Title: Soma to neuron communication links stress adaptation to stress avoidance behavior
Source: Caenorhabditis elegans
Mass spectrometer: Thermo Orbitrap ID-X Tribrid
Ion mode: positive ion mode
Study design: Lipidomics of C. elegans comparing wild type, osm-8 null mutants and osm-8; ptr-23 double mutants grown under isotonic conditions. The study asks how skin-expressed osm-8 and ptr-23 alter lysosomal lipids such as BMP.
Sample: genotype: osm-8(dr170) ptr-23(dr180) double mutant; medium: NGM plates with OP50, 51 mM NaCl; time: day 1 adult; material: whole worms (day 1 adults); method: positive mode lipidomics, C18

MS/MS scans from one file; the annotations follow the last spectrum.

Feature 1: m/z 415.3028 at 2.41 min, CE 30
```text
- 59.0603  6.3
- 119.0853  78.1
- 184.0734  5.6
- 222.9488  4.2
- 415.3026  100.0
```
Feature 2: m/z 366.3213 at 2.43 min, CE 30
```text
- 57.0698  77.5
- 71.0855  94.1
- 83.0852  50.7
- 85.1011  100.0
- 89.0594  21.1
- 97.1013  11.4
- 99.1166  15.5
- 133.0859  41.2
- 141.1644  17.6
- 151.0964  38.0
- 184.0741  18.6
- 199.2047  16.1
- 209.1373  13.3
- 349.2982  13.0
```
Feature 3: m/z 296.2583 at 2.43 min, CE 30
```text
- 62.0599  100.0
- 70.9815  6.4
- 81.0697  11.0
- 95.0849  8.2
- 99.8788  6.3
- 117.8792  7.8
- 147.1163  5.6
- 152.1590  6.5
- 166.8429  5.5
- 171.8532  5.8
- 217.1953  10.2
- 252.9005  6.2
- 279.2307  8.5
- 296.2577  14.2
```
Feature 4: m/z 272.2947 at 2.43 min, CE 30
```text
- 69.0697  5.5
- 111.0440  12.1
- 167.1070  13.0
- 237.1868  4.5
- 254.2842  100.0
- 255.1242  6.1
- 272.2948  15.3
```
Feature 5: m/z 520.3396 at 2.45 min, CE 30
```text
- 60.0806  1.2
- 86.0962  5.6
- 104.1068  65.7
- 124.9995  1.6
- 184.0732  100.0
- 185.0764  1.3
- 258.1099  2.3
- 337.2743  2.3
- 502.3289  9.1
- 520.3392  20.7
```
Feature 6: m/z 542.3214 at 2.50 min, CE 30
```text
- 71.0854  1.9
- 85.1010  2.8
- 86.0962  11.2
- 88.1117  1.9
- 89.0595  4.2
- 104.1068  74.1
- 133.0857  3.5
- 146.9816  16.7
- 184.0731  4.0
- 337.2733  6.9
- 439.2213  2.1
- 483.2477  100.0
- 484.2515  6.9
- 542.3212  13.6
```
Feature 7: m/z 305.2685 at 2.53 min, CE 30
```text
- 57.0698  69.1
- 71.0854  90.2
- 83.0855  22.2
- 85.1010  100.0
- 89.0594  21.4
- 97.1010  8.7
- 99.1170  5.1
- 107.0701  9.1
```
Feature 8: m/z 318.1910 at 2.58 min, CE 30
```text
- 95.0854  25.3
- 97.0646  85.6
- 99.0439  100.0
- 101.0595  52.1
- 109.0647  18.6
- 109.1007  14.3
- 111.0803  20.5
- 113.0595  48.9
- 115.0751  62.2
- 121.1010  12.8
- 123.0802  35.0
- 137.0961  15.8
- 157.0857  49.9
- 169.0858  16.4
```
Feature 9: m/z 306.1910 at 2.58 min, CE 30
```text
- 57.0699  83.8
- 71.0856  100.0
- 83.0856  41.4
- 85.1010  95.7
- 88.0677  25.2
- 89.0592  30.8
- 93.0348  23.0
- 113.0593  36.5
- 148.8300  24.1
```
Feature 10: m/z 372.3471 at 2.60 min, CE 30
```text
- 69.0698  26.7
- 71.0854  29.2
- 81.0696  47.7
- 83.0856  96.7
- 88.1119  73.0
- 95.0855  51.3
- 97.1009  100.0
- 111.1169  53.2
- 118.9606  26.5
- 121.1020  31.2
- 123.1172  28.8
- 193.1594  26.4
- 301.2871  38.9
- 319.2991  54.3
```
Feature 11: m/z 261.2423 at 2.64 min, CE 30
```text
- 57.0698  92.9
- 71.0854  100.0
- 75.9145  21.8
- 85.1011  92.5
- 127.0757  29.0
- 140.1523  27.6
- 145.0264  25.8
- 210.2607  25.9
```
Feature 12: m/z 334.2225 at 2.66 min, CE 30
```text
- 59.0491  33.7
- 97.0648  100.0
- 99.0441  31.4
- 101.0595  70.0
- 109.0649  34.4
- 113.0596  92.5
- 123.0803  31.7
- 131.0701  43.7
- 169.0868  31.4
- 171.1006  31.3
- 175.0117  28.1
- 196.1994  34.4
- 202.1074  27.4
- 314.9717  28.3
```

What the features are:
1 (415.3028): Ion C21H44NaO6+, likely [M+Na]+ of C21H44O6; structure open. Class: Organooxygen compounds. Another ion of the same compound would help confirm this.
Annotated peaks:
  119.0853: C9H11+
  415.3026: C21H44NaO6+ precursor
2 (366.3213): Ion C19H44NO5+, likely [M+NH4]+ of C19H40O5; structure open. Class: Organooxygen compounds.
Candidates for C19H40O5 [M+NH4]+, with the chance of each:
  2-[2-[2-(2-undecoxyethoxy)ethoxy]ethoxy]ethanol, CCCCCCCCCCCOCCOCCOCCOCCO: 11%
  CCCCCCCCCCOCC(C)OCCOCCOCCO (in silico): 6%
  2-[2-[2-[2-(3-methyldecoxy)ethoxy]ethoxy]ethoxy]ethanol, CCCCCCCC(C)CCOCCOCCOCCOCCO: 5%
  2-[2-[2-[2-(4-methyldecoxy)ethoxy]ethoxy]ethoxy]ethanol, CCCCCCC(C)CCCOCCOCCOCCOCCO: 4%
  other: 74%
Annotated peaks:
  57.0698: C4H9+
  71.0855: C5H11+
  83.0852: C6H11+
  85.1011: C6H13+
  97.1013: C7H13+
  99.1166: C7H15+
  141.1644: C10H21+
  151.0964: C6H15O4+
  199.2047: C13H27O+
  209.1373: C9H21O5+
3 (296.2583): N-acylethanolamine; NAE 16:2; C18H33NO2; [M+H]+.
Annotated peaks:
  62.0599: C2H8NO+
  81.0697: C6H9+
  95.0849: C7H11+
  147.1163: C11H15+
  217.1953: C16H25+ loss of C2H9NO2
  279.2307: C18H31O2+ loss of NH3
  296.2577: C18H34NO2+ precursor
4 (272.2947): Ion C17H38NO+, likely [M+H]+ of C17H37NO; structure open.
Annotated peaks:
  69.0697: C5H9+
  254.2842: C17H36N+ loss of H2O
  272.2948: C17H38NO+ precursor
5 (520.3396): [M+H]+ of LPC 18:2, C26H50NO7P (rule-based lipid annotation). Double-bond position and branching are not determined.
Annotated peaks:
  86.0962: C5H12N+
  104.1068: C5H14NO+
  184.0732: C5H15NO4P+
  502.3289: C26H49NO6P+ loss of H2O
  520.3392: C26H51NO7P+ precursor
6 (542.3214): Ion C26H50NNaO7P+, likely [M+Na]+ of C26H50NO7P; structure open. Class: Glycerophospholipids.
Annotated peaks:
  86.0962: C5H12N+
  104.1068: C5H14NO+
  146.9816: C2H5NaO4P+
  337.2733: C21H37O3+
  483.2477: C23H41NaO7P+ loss of C3H9N
  542.3212: C26H50NNaO7P+ precursor
7 (305.2685): Ion C17H37O4+, likely [M+H]+ of C17H36O4; structure open. Class: Organooxygen compounds.
Candidates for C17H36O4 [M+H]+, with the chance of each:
  2-[2-(2-undecoxyethoxy)ethoxy]ethanol, CCCCCCCCCCCOCCOCCOCCO: 17%
  2-[2-[2-(8-methyldecoxy)ethoxy]ethoxy]ethanol, CCC(C)CCCCCCCOCCOCCOCCO: 13%
  other: 70%
Annotated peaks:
  57.0698: C4H9+
  71.0854: C5H11+
  83.0855: C6H11+
  85.1010: C6H13+
  97.1010: C7H13+
  99.1170: C7H15+
  107.0701: C4H11O3+
8 (318.1910): Ion formula C15H28NO6+; adduct and structure open.
Annotated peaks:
  95.0854: C7H11+
  97.0646: C6H9O+
  99.0439: C5H7O2+
  101.0595: C5H9O2+
  109.0647: C7H9O+
  109.1007: C8H13+
  111.0803: C7H11O+
  113.0595: C6H9O2+
  115.0751: C6H11O2+
  121.1010: C9H13+
  123.0802: C8H11O+
  137.0961: C9H13O+
  157.0857: C8H13O3+
  169.0858: C9H13O3+
9 (306.1910): Ion formula C14H28NO6+; adduct and structure open.
Annotated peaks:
  57.0699: C4H9+
  71.0856: C5H11+
  83.0856: C6H11+
  85.1010: C6H13+
  89.0592: C4H9O2+
  113.0593: C6H9O2+
10 (372.3471): Ion formula C22H46NO3+; adduct and structure open. Class: Fatty Acyls.
Annotated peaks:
  69.0698: C5H9+
  71.0854: C5H11+
  81.0696: C6H9+
  83.0856: C6H11+
  95.0855: C7H11+
  97.1009: C7H13+
  111.1169: C8H15+
  123.1172: C9H15+
  319.2991: C22H39O+ loss of 2 H2O + NH3
11 (261.2423): Ion C15H33O3+, likely [M+H]+ of C15H32O3; structure open.
Annotated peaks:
  57.0698: C4H9+
  71.0854: C5H11+
  85.1011: C6H13+
12 (334.2225): Ion formula C16H32NO6+; adduct and structure open.
Annotated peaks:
  59.0491: C3H7O+
  97.0648: C6H9O+
  99.0441: C5H7O2+
  101.0595: C5H9O2+
  109.0649: C7H9O+
  113.0596: C6H9O2+
  123.0803: C8H11O+
  131.0701: C6H11O3+
  171.1006: C9H15O3+
  202.1074: C9H16NO4+
